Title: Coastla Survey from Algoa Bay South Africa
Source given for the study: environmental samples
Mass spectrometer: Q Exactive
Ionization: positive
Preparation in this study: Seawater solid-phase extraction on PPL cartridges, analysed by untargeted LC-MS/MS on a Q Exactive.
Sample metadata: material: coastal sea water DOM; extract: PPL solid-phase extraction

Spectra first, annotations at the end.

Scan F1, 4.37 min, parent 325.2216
{"ions": [[75.0447,0.839,"C3H7O2+"],[89.0602,0.101,"C4H9O2+"],[91.0395,0.113,"C3H7O3+"],[97.0653,0.332,"C6H9O+"],[99.0809,0.215,"C6H11O+"],[113.0600,0.349,"C6H9O2+"],[115.0756,0.704,"C6H11O2+"],[117.0912,0.180,"C6H13O2+"],[133.0860,1.000,"C6H13O3+"],[144.0655,0.096],[173.1173,0.328,"C9H17O3+"],[191.1279,0.306,"C9H19O4+"],[267.1799,0.085,"C12H27O6+"],[325.2190,0.200,"precursor"]]}
Scan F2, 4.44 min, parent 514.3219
{"ions": [[86.0606,0.021],[117.0549,0.119,"C5H9O3+"],[146.0812,0.051,"C6H12NO3+"],[160.0968,0.574,"C7H14NO3+"],[172.0970,0.021],[186.1124,0.036,"C9H16NO3+"],[204.1230,0.030,"C9H18NO4+"],[212.1181,0.056],[278.1597,0.047,"C12H24NO6+"],[304.1756,0.034],[322.1859,0.063,"C14H28NO7+"],[380.2278,0.046,"C17H34NO8+"],[496.3130,0.024,"C23H46NO10+"],[514.3225,1.000,"precursor"]]}
Scan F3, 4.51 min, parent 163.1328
{"ions": [[89.0602,0.636,"C4H9O2+"],[91.0546,0.102],[93.0704,0.141,"C7H9+"],[105.0701,0.084],[107.0859,0.192],[117.0700,0.174],[117.0912,1.000,"C6H13O2+"],[121.0651,0.155],[121.1013,0.076],[131.1067,0.593,"C7H15O2+"],[135.0806,0.226],[145.0648,0.246],[145.1009,0.145],[163.1334,0.081,"precursor"]]}
Scan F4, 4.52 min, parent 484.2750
{"ions": [[86.0606,0.034,"C4H8NO+"],[117.0548,0.158,"C5H9O3+"],[146.0811,0.066,"C6H12NO3+"],[160.0967,0.695,"C7H14NO3+"],[172.0967,0.032,"C8H14NO3+"],[186.1124,0.047,"C9H16NO3+"],[204.1230,0.032,"C9H18NO4+"],[278.1596,0.068,"C12H24NO6+"],[304.1753,0.044,"C14H26NO6+"],[306.1549,0.035,"C13H24NO7+"],[322.1859,0.084,"C14H28NO7+"],[394.2435,0.038,"C18H36NO8+"],[466.2651,0.035,"C21H40NO10+"],[484.2752,1.000,"precursor"]]}
Scan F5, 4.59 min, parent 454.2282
{"ions": [[86.0606,0.028,"C4H8NO+"],[112.0760,0.056,"C6H10NO+"],[117.0548,0.180,"C5H9O3+"],[146.0811,0.048,"C6H12NO3+"],[160.0968,0.545,"C7H14NO3+"],[172.0967,0.086,"C8H14NO3+"],[186.1124,0.052,"C9H16NO3+"],[210.1123,0.032,"C11H16NO3+"],[306.1544,0.166,"C13H24NO7+"],[332.1702,0.165,"C15H26NO7+"],[350.1806,0.076,"C15H28NO8+"],[364.1963,0.073,"C16H30NO8+"],[436.2178,0.063,"C19H34NO10+"],[454.2281,1.000,"precursor"]]}
Scan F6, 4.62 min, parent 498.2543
{"ions": [[86.0606,0.037,"C4H8NO+"],[117.0549,0.125,"C5H9O3+"],[146.0812,0.355,"C6H12NO3+"],[160.0968,0.397,"C7H14NO3+"],[172.0968,0.053,"C8H14NO3+"],[186.1126,0.029,"C9H16NO3+"],[292.1389,0.166,"C12H22NO7+"],[306.1546,0.041,"C13H24NO7+"],[318.1547,0.054,"C14H24NO7+"],[336.1651,0.098,"C14H26NO8+"],[350.1810,0.033,"C15H28NO8+"],[408.2231,0.036,"C18H34NO9+"],[480.2447,0.041,"C21H38NO11+"],[498.2545,1.000,"precursor"]]}
Scan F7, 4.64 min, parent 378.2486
{"ions": [[96.0813,0.078,"C6H10N+"],[103.0759,0.024,"C5H11O2+"],[114.0917,0.246,"C6H12NO+"],[130.0863,0.020,"C6H12NO2+"],[131.0704,0.078,"C6H11O3+"],[132.1021,0.034,"C6H14NO2+"],[172.1331,0.058,"C9H18NO2+"],[190.1436,0.036,"C9H20NO3+"],[248.1870,0.015],[306.2277,0.277,"C15H32NO5+"],[360.1823,0.026],[360.2362,0.021],[361.1706,0.016],[378.2489,1.000,"precursor"]]}
Scan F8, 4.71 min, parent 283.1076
{"ions": [[104.0513,0.033],[120.0446,0.033],[146.0697,0.031],[162.0548,0.027],[177.0900,0.031],[205.0857,0.034],[206.0895,0.049],[235.0865,0.158,"C15H11N2O+"],[237.1017,0.138,"C15H13N2O+"],[242.0798,0.028],[247.0863,0.092,"C16H11N2O+"],[265.0970,1.000,"C16H13N2O2+"],[265.1431,0.032],[283.1083,0.825,"precursor"]]}

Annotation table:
F1 (325.2216): Ion C15H33O7+, likely [M+H]+ of C15H32O7; structure open. (p = 0.97)
F2 (514.3219): Tentative composition C23H48NO11+.
F3 (163.1328): Ion C8H19O3+, likely [M+H]+ of C8H18O3; structure open. (p = 0.97).
Candidates for C8H18O3 [M+H]+, with the chance of each: Diethylene glycol diethyl ether, CCOCCOCCOCC, p=0.31; 2,2-diethoxy-1-methoxypropane, CCOC(C)(COC)OCC, p=0.12; 1,1,2-triethoxyethane, CCOCC(OCC)OCC, p=0.05; 1,1-diethoxy-3-methoxypropane, CCOC(CCOC)OCC, p=0.03; 1,1-diethoxy-2-methoxypropane, CCOC(OCC)C(C)OC, p=0.03; not listed, p=0.46
F4 (484.2750): The ion is C21H42NO11+. Likely class: Carboxylic acids and derivatives.
F5 (454.2282): The ion is C19H36NO11+. Likely class: Carboxylic acids and derivatives. (p = 0.91)
F6 (498.2543): Tentative composition C21H40NO12+.
F7 (378.2486): Best formula C18H35NO7 as [M+H]+; not identified further.
F8 (283.1076): Ion C16H15N2O3+, likely [M+H]+ of C16H14N2O3; structure open. (p = 0.90)
